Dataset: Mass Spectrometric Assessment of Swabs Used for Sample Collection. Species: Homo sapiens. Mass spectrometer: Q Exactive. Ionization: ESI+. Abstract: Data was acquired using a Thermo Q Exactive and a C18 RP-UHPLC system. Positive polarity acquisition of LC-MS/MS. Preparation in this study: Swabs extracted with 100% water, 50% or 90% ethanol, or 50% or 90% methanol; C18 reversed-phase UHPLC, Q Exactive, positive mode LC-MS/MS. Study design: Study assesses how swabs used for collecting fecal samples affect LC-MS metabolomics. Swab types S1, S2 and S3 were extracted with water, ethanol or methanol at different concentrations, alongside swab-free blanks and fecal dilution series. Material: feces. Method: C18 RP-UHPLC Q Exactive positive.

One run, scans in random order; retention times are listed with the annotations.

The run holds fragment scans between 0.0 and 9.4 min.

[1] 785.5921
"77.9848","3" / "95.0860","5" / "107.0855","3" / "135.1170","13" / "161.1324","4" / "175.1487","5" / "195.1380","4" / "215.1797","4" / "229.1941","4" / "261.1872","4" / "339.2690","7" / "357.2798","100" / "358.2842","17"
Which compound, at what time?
Composition C48H81O8+; not identified further. Estimated probability 1.00. Eluted at 5.8 min.
Assigned peaks: 357.2798 = C24H37O2+; 339.2690 = C24H35O+; 215.1797 = C16H23+; 195.1380 = C12H19O2+; 175.1487 = C13H19+; 161.1324 = C12H17+; 135.1170 = C10H15+; 95.0860 = C7H11+
Candidates for C24H40O4 [2M+H]+, with the chance of each: Deoxycholic acid, CC(CCC(=O)O)C1CCC2C3CCC4CC(O)CCC4(C)C3CC(O)C12C: 0.30; ChenoDeoxyCholic acid, CC(CCC(=O)O)C1CCC2C3C(O)CC4CC(O)CCC4(C)C3CCC12C: 0.14; Hyodeoxycholic acid, CC(CCC(=O)O)C1CCC2C3CC(O)C4CC(O)CCC4(C)C3CCC12C: 0.07; 1beta,3alpha-Dihydroxy-5beta-cholan-24-oic Acid, CC(CCC(=O)O)C1CCC2C3CCC4CC(O)CC(O)C4(C)C3CCC12C: 0.04; CC(CCC(=O)O)C1CCC2C3CCC4CC(O)CCC4(C)C3C(O)CC12C: 0.04; something else: 0.41

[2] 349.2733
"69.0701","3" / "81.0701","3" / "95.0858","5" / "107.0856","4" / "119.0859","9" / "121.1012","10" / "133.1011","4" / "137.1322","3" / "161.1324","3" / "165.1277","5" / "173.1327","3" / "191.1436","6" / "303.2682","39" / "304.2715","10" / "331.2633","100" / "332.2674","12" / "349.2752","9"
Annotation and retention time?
Composition C22H37O3+; not identified further. Estimated probability 1.00. Eluted at 5.9 min.
Assigned peaks: 349.2752 = C22H37O3+ precursor; 331.2633 = C22H35O2+ loss of H2O; 303.2682 = C21H35O+ loss of CH2O2; 191.1436 = C13H19O+; 165.1277 = C11H17O+; 121.1012 = C9H13+; 119.0859 = C9H11+; 95.0858 = C7H11+

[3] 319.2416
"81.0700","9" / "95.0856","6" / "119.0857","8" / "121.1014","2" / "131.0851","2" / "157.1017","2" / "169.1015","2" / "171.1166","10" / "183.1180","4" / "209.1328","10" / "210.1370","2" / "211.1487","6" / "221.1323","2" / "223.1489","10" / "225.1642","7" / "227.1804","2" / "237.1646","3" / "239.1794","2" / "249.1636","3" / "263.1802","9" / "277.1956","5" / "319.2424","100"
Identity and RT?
Composition C24H31+; not identified further. Estimated probability 0.90. Eluted at 5.4 min.
Assigned peaks: 319.2424 = C24H31+ precursor; 277.1956 = C21H25+ loss of C3H6; 263.1802 = C20H23+ loss of C4H8; 249.1636 = C19H21+ loss of C5H10; 239.1794 = C18H23+ loss of C6H8; 237.1646 = C18H21+ loss of C6H10; 227.1804 = C17H23+ loss of C7H8; 225.1642 = C17H21+ loss of C7H10; 223.1489 = C17H19+ loss of C7H12; 221.1323 = C17H17+ loss of C7H14; 211.1487 = C16H19+; 209.1328 = C16H17+; 183.1180 = C14H15+; 171.1166 = C13H15+; 169.1015 = C13H13+; 157.1017 = C12H13+; 131.0851 = C10H11+; 121.1014 = C9H13+; 119.0857 = C9H11+; 95.0856 = C7H11+; 81.0700 = C6H9+

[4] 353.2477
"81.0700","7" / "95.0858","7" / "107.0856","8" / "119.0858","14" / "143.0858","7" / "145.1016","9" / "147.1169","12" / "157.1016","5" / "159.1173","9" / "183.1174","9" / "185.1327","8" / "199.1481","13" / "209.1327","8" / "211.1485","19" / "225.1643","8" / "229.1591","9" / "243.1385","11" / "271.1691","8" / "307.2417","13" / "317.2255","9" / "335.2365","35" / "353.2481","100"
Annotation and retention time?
Ion C24H33O2+, likely [M+H-2H2O]+ of C24H36O4; structure open. Estimated probability 0.81. Eluted at 5.5 min.
Assigned peaks: 353.2481 = C24H33O2+ precursor; 335.2365 = C24H31O+ loss of H2O; 317.2255 = C24H29+ loss of 2 H2O; 307.2417 = C23H31+ loss of CH2O2; 271.1691 = C18H23O2+ loss of C6H10; 243.1385 = C16H19O2+; 229.1591 = C16H21O+; 225.1643 = C17H21+; 211.1485 = C16H19+; 209.1327 = C16H17+; 199.1481 = C15H19+; 185.1327 = C14H17+; 183.1174 = C14H15+; 159.1173 = C12H15+; 157.1016 = C12H13+; 147.1169 = C11H15+; 145.1016 = C11H13+; 143.0858 = C11H11+; 119.0858 = C9H11+; 107.0856 = C8H11+; 95.0858 = C7H11+; 81.0700 = C6H9+
Candidates, with the chance of each: 3,12-Diketocholanic acid, CC(CCC(=O)O)C1CCC2C3CCC4CC(=O)CCC4(C)C3CC(=O)C12C as [M+H-2H2O]+: 0.46; 3-Oxo-5beta-chola-8(14),11-dien-24-oic Acid, CC(CCC(=O)O)C1CCC2=C3CCC4CC(=O)CCC4(C)C3C=CC21C as [M+H-H2O]+: 0.06; 7,12-Dioxo-5beta-cholan-24-oic acid, CC(CCC(=O)O)C1CCC2C3C(=O)CC4CCCCC4(C)C3CC(=O)C12C as [M+H-2H2O]+: 0.03; something else: 0.45

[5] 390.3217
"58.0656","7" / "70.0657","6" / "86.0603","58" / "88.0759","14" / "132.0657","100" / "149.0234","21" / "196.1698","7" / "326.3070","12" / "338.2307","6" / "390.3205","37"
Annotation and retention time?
Composition C21H44NO5+; not identified further. Estimated probability 0.99. Eluted at 5.8 min.
Assigned peaks: 390.3205 = C21H44NO5+ precursor; 326.3070 = C20H40NO2+ loss of CH2O2 + H2O; 196.1698 = C12H22NO+; 132.0657 = C5H10NO3+; 88.0759 = C4H10NO+; 86.0603 = C4H8NO+; 70.0657 = C4H8N+; 58.0656 = C3H8N+

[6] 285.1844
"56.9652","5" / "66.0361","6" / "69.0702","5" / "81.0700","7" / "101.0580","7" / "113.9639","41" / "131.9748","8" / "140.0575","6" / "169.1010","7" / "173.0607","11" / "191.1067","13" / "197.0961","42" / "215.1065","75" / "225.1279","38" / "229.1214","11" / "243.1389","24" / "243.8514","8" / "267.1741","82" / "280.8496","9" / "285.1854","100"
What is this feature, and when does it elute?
Composition C19H25O2+; not identified further. May be an in-source fragment. Estimated probability 0.99. Eluted at 5.9 min.
Assigned peaks: 285.1854 = C19H25O2+ precursor; 267.1741 = C19H23O+ loss of H2O; 243.1389 = C16H19O2+ loss of C3H6; 229.1214 = C15H17O2+ loss of C4H8; 225.1279 = C16H17O+ loss of C3H8O; 215.1065 = C14H15O2+ loss of C5H10; 197.0961 = C14H13O+ loss of C5H12O; 191.1067 = C12H15O2+ loss of C7H10; 173.0607 = C11H9O2+; 169.1010 = C13H13+; 81.0700 = C6H9+; 69.0702 = C5H9+

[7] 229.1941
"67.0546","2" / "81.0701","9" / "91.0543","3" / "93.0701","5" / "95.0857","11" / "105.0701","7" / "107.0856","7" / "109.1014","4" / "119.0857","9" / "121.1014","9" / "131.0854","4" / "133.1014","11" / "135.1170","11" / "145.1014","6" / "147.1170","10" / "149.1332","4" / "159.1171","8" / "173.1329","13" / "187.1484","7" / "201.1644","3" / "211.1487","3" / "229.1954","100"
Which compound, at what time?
Composition C17H25+; not identified further. Estimated probability 0.99. Eluted at 5.8 min.
Assigned peaks: 229.1954 = C17H25+ precursor; 201.1644 = C15H21+ loss of C2H4; 187.1484 = C14H19+ loss of C3H6; 173.1329 = C13H17+ loss of C4H8; 159.1171 = C12H15+ loss of C5H10; 149.1332 = C11H17+ loss of C6H8; 147.1170 = C11H15+ loss of C6H10; 145.1014 = C11H13+ loss of C6H12; 135.1170 = C10H15+ loss of C7H10; 133.1014 = C10H13+ loss of C7H12; 131.0854 = C10H11+ loss of C7H14; 121.1014 = C9H13+; 119.0857 = C9H11+; 109.1014 = C8H13+; 107.0856 = C8H11+; 105.0701 = C8H9+; 95.0857 = C7H11+; 93.0701 = C7H9+; 91.0543 = C7H7+; 81.0701 = C6H9+; 67.0546 = C5H7+

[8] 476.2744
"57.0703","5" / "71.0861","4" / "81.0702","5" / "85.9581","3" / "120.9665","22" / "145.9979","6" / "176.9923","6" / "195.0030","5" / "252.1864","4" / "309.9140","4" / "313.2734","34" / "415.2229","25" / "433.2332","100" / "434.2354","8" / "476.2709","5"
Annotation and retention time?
Lipid LPE 16:0 (C21H44NO7P, [M+Na]+), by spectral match. Branching and the place of the chain on the backbone are not determined. Eluted at 6.2 min.
Assigned peaks: 476.2709 = C21H44NNaO7P+ precursor; 433.2332 = C19H39NaO7P+ loss of C2H5N; 415.2229 = C19H37NaO6P+ loss of C2H7NO; 313.2734 = C19H37O3+; 195.0030 = C3H9NaO6P+; 176.9923 = C3H7NaO5P+; 145.9979 = C2H6NNaO3P+

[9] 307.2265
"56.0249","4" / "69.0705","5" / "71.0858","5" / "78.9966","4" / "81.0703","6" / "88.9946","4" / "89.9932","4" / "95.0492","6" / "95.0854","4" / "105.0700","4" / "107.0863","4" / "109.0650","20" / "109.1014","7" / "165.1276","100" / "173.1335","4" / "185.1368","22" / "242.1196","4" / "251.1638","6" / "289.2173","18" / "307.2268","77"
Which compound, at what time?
Composition C19H31O3+; not identified further. Estimated probability 0.99. Eluted at 6.1 min.
Assigned peaks: 307.2268 = C19H31O3+ precursor; 289.2173 = C19H29O2+ loss of H2O; 251.1638 = C15H23O3+ loss of C4H8; 173.1335 = C13H17+; 165.1276 = C11H17O+; 109.1014 = C8H13+; 109.0650 = C7H9O+; 107.0863 = C8H11+; 95.0492 = C6H7O+; 81.0703 = C6H9+; 71.0858 = C5H11+; 69.0705 = C5H9+

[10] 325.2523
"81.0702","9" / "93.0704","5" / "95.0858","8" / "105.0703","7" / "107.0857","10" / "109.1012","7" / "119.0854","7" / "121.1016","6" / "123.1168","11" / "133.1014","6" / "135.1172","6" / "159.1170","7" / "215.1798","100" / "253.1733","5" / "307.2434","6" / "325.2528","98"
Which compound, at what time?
Composition C23H33O+; not identified further. Estimated probability 0.99. Eluted at 5.4 min.
Assigned peaks: 325.2528 = C23H33O+ precursor; 307.2434 = C23H31+ loss of H2O; 215.1798 = C16H23+; 159.1170 = C12H15+; 135.1172 = C10H15+; 133.1014 = C10H13+; 123.1168 = C9H15+; 121.1016 = C9H13+; 119.0854 = C9H11+; 109.1012 = C8H13+; 107.0857 = C8H11+; 105.0703 = C8H9+; 95.0858 = C7H11+; 93.0704 = C7H9+; 81.0702 = C6H9+

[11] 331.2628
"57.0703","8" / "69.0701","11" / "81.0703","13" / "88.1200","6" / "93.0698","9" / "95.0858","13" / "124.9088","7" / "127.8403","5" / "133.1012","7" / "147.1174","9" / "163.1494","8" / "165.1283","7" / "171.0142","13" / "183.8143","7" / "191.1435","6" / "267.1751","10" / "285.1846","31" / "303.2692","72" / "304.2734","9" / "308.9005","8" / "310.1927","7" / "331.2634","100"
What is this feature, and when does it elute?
Composition C22H35O2+; not identified further. Estimated probability 0.93. Eluted at 6.0 min.
Assigned peaks: 331.2634 = C22H35O2+ precursor; 303.2692 = C21H35O+ loss of CO; 191.1435 = C13H19O+; 165.1283 = C11H17O+; 147.1174 = C11H15+; 133.1012 = C10H13+; 95.0858 = C7H11+; 93.0698 = C7H9+; 81.0703 = C6H9+; 69.0701 = C5H9+; 57.0703 = C4H9+

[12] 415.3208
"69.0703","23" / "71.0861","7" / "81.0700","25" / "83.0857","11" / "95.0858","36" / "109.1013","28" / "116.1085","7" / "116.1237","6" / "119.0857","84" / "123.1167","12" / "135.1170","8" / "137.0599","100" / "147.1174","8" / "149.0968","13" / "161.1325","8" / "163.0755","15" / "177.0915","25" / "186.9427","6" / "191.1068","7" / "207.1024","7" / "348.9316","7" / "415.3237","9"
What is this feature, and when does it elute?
Composition C27H43O3+; not identified further. Estimated probability 0.99. Eluted at 5.5 min.
Assigned peaks: 415.3237 = C27H43O3+ precursor; 207.1024 = C12H15O3+; 191.1068 = C12H15O2+; 177.0915 = C11H13O2+; 163.0755 = C10H11O2+; 161.1325 = C12H17+; 149.0968 = C10H13O+; 147.1174 = C11H15+; 137.0599 = C8H9O2+; 135.1170 = C10H15+; 123.1167 = C9H15+; 119.0857 = C9H11+; 109.1013 = C8H13+; 95.0858 = C7H11+; 83.0857 = C6H11+; 81.0700 = C6H9+; 71.0861 = C5H11+; 69.0703 = C5H9+
Candidates for C27H42O3 [M+H]+, with the chance of each: CC(C)=CCCC(C)=CCCC(C)=CCCC(C)(O)CCc1cc(O)cc(C)c1O: 0.23; CC(C)=CCCC(C)=CCCC(C)=CCCC(C)(O)CCc1ccc(C)c(O)c1O: 0.04; something else: 0.73

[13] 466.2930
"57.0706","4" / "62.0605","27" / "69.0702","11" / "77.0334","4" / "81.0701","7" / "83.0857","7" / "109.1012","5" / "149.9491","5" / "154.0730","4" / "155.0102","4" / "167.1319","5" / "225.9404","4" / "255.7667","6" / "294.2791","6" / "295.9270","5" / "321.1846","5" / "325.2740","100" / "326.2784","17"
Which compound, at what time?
lysophosphatidylethanolamine; LPE 17:1; C22H44NO7P; [M+H]+. Eluted at 6.0 min.
Assigned peaks: 325.2740 = C20H37O3+; 321.1846 = C15H30O5P+; 294.2791 = C19H36NO+; 155.0102 = C3H8O5P+; 109.1012 = C8H13+; 83.0857 = C6H11+; 81.0701 = C6H9+; 69.0702 = C5H9+; 62.0605 = C2H8NO+; 57.0706 = C4H9+

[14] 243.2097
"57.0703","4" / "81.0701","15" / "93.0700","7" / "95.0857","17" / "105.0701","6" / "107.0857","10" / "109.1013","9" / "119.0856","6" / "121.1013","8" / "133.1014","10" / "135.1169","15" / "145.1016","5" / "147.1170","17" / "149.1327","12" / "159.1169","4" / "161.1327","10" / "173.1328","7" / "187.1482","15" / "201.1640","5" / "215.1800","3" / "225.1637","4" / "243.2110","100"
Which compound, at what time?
Composition C18H27+; not identified further. Estimated probability 1.00. Eluted at 5.8 min.
Assigned peaks: 243.2110 = C18H27+ precursor; 215.1800 = C16H23+ loss of C2H4; 201.1640 = C15H21+ loss of C3H6; 187.1482 = C14H19+ loss of C4H8; 173.1328 = C13H17+ loss of C5H10; 161.1327 = C12H17+ loss of C6H10; 159.1169 = C12H15+ loss of C6H12; 149.1327 = C11H17+ loss of C7H10; 147.1170 = C11H15+ loss of C7H12; 145.1016 = C11H13+ loss of C7H14; 135.1169 = C10H15+; 133.1014 = C10H13+; 121.1013 = C9H13+; 119.0856 = C9H11+; 109.1013 = C8H13+; 107.0857 = C8H11+; 105.0701 = C8H9+; 95.0857 = C7H11+; 93.0700 = C7H9+; 81.0701 = C6H9+; 57.0703 = C4H9+

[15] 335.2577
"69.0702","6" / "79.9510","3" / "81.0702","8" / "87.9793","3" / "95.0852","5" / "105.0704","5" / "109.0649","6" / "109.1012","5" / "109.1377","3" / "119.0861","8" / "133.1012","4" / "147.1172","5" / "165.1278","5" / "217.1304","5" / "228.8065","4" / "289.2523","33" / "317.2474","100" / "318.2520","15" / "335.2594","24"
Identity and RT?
Composition C21H35O3+; not identified further. Estimated probability 0.96. Eluted at 5.7 min.
Assigned peaks: 335.2594 = C21H35O3+ precursor; 317.2474 = C21H33O2+ loss of H2O; 289.2523 = C20H33O+ loss of CH2O2; 165.1278 = C11H17O+; 147.1172 = C11H15+; 119.0861 = C9H11+; 109.1012 = C8H13+; 109.0649 = C7H9O+; 105.0704 = C8H9+; 95.0852 = C7H11+; 81.0702 = C6H9+; 69.0702 = C5H9+

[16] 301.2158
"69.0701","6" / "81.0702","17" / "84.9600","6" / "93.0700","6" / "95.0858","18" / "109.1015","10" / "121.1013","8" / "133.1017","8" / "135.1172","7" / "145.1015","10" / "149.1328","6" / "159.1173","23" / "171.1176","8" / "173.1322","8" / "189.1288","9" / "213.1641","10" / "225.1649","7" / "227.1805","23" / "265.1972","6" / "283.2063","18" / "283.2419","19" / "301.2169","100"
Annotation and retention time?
Composition C20H29O2+; not identified further. Estimated probability 1.00. Eluted at 6.2 min.
Assigned peaks: 301.2169 = C20H29O2+ precursor; 283.2063 = C20H27O+ loss of H2O; 227.1805 = C17H23+ loss of C3H6O2; 225.1649 = C17H21+ loss of C3H8O2; 213.1641 = C16H21+ loss of C4H8O2; 173.1322 = C13H17+; 171.1176 = C13H15+; 159.1173 = C12H15+; 149.1328 = C11H17+; 145.1015 = C11H13+; 135.1172 = C10H15+; 133.1017 = C10H13+; 121.1013 = C9H13+; 109.1015 = C8H13+; 95.0858 = C7H11+; 93.0700 = C7H9+; 81.0702 = C6H9+; 69.0701 = C5H9+

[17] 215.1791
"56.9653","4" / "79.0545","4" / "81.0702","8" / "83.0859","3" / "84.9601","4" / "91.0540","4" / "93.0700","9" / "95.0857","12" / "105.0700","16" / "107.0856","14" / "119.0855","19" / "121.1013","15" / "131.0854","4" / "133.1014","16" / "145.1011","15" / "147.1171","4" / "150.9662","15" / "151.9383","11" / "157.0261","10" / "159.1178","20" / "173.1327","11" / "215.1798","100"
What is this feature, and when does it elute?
Composition C16H23+; not identified further. Estimated probability 1.00. Eluted at 5.4 min.
Assigned peaks: 215.1798 = C16H23+ precursor; 173.1327 = C13H17+ loss of C3H6; 159.1178 = C12H15+ loss of C4H8; 147.1171 = C11H15+ loss of C5H8; 145.1011 = C11H13+ loss of C5H10; 133.1014 = C10H13+ loss of C6H10; 131.0854 = C10H11+ loss of C6H12; 121.1013 = C9H13+ loss of C7H10; 119.0855 = C9H11+ loss of C7H12; 107.0856 = C8H11+; 105.0700 = C8H9+; 95.0857 = C7H11+; 93.0700 = C7H9+; 91.0540 = C7H7+; 83.0859 = C6H11+; 81.0702 = C6H9+; 79.0545 = C6H7+

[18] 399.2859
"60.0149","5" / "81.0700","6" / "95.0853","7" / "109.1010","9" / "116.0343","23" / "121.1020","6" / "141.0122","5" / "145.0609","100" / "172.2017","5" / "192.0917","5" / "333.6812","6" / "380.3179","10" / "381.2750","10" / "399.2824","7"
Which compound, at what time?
Composition C21H39N2O5+; not identified further. Estimated probability 0.92. Eluted at 6.1 min.
Assigned peaks: 399.2824 = C21H39N2O5+ precursor; 381.2750 = C21H37N2O4+ loss of H2O; 145.0609 = C5H9N2O3+; 121.1020 = C9H13+; 116.0343 = C4H6NO3+; 109.1010 = C8H13+; 95.0853 = C7H11+; 81.0700 = C6H9+

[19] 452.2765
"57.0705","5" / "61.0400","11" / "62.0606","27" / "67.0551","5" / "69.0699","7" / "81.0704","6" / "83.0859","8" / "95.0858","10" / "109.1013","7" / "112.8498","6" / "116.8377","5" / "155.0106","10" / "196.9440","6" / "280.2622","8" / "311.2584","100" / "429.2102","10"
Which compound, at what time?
Lipid: LPE 16:1 (C21H42NO7P, [M+H]+). Eluted at 5.8 min.
Assigned peaks: 311.2584 = C19H35O3+; 280.2622 = C18H34NO+; 155.0106 = C3H8O5P+; 109.1013 = C8H13+; 95.0858 = C7H11+; 83.0859 = C6H11+; 81.0704 = C6H9+; 69.0699 = C5H9+; 67.0551 = C5H7+; 62.0606 = C2H8NO+; 57.0705 = C4H9+

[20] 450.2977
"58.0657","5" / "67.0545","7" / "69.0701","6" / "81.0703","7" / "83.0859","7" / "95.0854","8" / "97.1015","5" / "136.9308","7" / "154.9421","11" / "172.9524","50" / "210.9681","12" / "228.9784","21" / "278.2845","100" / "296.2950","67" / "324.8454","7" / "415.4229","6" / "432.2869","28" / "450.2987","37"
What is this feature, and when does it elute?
Composition C22H45NO6P+; not identified further. Estimated probability 1.00. Eluted at 6.2 min.
Assigned peaks: 450.2987 = C22H45NO6P+ precursor; 432.2869 = C22H43NO5P+ loss of H2O; 296.2950 = C19H38NO+; 278.2845 = C19H36N+; 97.1015 = C7H13+; 95.0854 = C7H11+; 83.0859 = C6H11+; 81.0703 = C6H9+; 69.0701 = C5H9+; 67.0545 = C5H7+; 58.0657 = C3H8N+

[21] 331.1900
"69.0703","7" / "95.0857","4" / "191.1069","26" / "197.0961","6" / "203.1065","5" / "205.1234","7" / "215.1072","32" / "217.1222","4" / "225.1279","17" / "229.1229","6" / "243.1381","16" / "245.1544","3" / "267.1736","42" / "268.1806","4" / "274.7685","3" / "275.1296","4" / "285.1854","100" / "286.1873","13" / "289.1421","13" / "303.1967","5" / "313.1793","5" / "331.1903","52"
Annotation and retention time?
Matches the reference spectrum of carnosol. Formula C20H26O4, ion [M+H]+, structure CC(C)c1cc2c(c(O)c1O)C13CCCC(C)(C)C1CC2OC3=O. Eluted at 5.9 min.
Assigned peaks: 331.1903 = C20H27O4+ precursor; 313.1793 = C20H25O3+ loss of H2O; 303.1967 = C19H27O3+ loss of CO; 289.1421 = C17H21O4+ loss of C3H6; 285.1854 = C19H25O2+ loss of CH2O2; 275.1296 = C16H19O4+ loss of C4H8; 267.1736 = C19H23O+ loss of CH2O2 + H2O; 245.1544 = C16H21O2+ loss of C4H6O2; 243.1381 = C16H19O2+ loss of C4H8O2; 229.1229 = C15H17O2+; 225.1279 = C16H17O+; 217.1222 = C14H17O2+; 215.1072 = C14H15O2+; 205.1234 = C13H17O2+; 203.1065 = C13H15O2+; 197.0961 = C14H13O+; 191.1069 = C12H15O2+

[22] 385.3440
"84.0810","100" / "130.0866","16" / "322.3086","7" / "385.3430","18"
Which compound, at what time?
Ion C22H45N2O3+, likely [M+H]+ of C22H44N2O3; structure open. Estimated probability 0.98. Eluted at 6.1 min.
Assigned peaks: 385.3430 = C22H45N2O3+ precursor; 130.0866 = C6H12NO2+; 84.0810 = C5H10N+
Candidates for C22H44N2O3 [M+H]+, with the chance of each: 2-amino-6-(hexadecanoylamino)hexanoic acid, CCCCCCCCCCCCCCCC(=O)NCCCCC(N)C(=O)O: 0.18; Lys-C16:0, CCCCCCCCCCCCCCCC(=O)NC(CCCCN)C(=O)O: 0.12; something else: 0.70
